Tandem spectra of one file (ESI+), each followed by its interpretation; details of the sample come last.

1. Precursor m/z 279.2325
strong (>30%): 279.2325 [C18H31O2+ (precursor)]
medium (5-30%): 123.1170 [C9H15+ (C9H16O2 lost)] 81.0700 [C6H9+ (C12H22O2 lost)] 109.1011 [C8H13+ (C10H18O2 lost)] 95.0864 [C7H11+ (C11H20O2 lost)] 137.1326 [C10H17+ (C8H14O2 lost)] 223.1713
weak (<5%): 209.1559 261.2235 151.1466 195.1393 [C12H19O2+ (C6H12 lost)] 243.2127 173.1330 183.1378 [C11H19O2+ (C7H12 lost)] 137.0977 97.1008 [C7H13+ (C11H18O2 lost)] 163.1507 165.1309
Interpretation: Composition C18H31O2+; not identified further. Likely class: Fatty Acyls. Retention 9.0 min.

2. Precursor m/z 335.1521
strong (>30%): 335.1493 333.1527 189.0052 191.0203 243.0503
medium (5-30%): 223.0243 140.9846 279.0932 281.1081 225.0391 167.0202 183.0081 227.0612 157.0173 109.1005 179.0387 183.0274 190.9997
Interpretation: No annotation. Retention 9.0 min.

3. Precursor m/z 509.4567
strong (>30%): 237.2220 [C16H29O+] 255.2331 [C16H31O2+]
medium (5-30%): 219.2122 [C16H27+] 473.4396 491.4451 [C32H59O3+ (H2O lost)] 238.2255 256.2370 149.1351 163.1518 474.4389 135.1191 153.1278 [C10H17O+] 83.0865 [C6H11+] 137.1346 121.1013 [C9H13+] 199.1706 [C12H23O2+] 157.1225 [C9H17O2+] 492.4472
Interpretation: Composition C32H61O4+; not identified further. Retention 9.2 min.

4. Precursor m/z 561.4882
strong (>30%): 263.2369 [C18H31O+] 561.4899 [C36H65O4+ (precursor)] 245.2278 [C18H29+]
medium (5-30%): 281.2475 [C18H33O2+] 111.1170 [C8H15+] 83.0852 [C6H11+] 385.2627 97.1014 [C7H13+] 264.2401 265.2524 [C18H33O+] 165.1287 [C11H17O+] 125.1324 [C9H17+] 121.1012 [C9H13+] 147.1184 543.4782 [C36H63O3+ (H2O lost)] 199.1709 197.1555 81.0700 [C6H9+]
Interpretation: Composition C36H65O4+; not identified further. Likely class: Fatty Acyls. Retention 9.5 min.

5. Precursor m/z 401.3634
strong (>30%): 109.1015 [C8H13+]
medium (5-30%): 127.1128 [C8H15O+] 184.0715 365.3406 383.3566 399.2630 366.3412 192.9804 134.9982 79.0534 107.0813 371.2459 380.2244 362.2851 174.9972 357.2265 388.7343 389.2507
Interpretation: Composition C24H49O4+; not identified further. Retention 10.4 min.

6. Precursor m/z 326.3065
strong (>30%): 285.2797 [C18H37O2+ (C2H3N lost)] 267.2701 [C18H35O+ (C2H5NO lost)]
medium (5-30%): 303.2906 286.2826 268.2776 304.2991 95.0861 [C7H11+] 83.0855 [C6H11+] 85.1005 [C6H13+] 103.0760 [C5H11O2+]
weak (<5%): 109.1048 324.3273 123.1193 138.1322 269.2843 261.8948 97.0990 137.1331
Interpretation: Composition C20H40NO2+; not identified further. Retention 11.0 min.

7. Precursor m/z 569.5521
strong (>30%): 267.2689 [C18H35O+] 285.2789 [C18H37O2+]
medium (5-30%): 566.4183 425.4035 303.2851 137.1342 285.2484 268.2712 567.4529 109.1041 249.2575 [C18H33+] 184.0733 525.1753 497.1529 87.0427 286.2705 104.1053 461.1483
Interpretation: Composition C36H73O4+; not identified further. Retention 11.0 min.

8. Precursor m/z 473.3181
strong (>30%): 361.1942 [C21H30O3P+ (C8H16 lost)] 473.3211 [C29H46O3P+ (precursor)] 249.0686 [C13H14O3P+] 417.2539 305.1309 [C17H22O3P+ (C12H24 lost)]
medium (5-30%): 362.1970 471.3207 306.1341 418.2662 [C25H39O3P+•] 173.0402
weak (<5%): 419.2650 305.0425 416.2860 390.0693 80.9493 156.9807 266.2980 440.2395
Interpretation: C29H46O3P+; most likely C29H45O3P as [M+H]+. No structure assigned. Likely class: Benzene and substituted derivatives. Retention 11.4 min.
Structure candidates for C29H45O3P [M+H]+, most likely first: CC(C)(C)c1ccc(OP(C)(=O)Oc2ccc(C(C)(C)C)cc2C(C)(C)C)c(C(C)(C)C)c1 (0.25); bis(2,4-ditert-butylphenyl) methyl phosphite, COP(Oc1ccc(C(C)(C)C)cc1C(C)(C)C)Oc1ccc(C(C)(C)C)cc1C(C)(C)C (0.14); Cc1cc(C(C)(C)C)c(OP(O)Oc2ccc(C(C)(C)C)cc2C(C)(C)C)c(C(C)(C)C)c1 (0.11); none of these (0.50)

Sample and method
Instrument: maXis
Run type: pooled QC
Dataset: CalTech murine model autism study
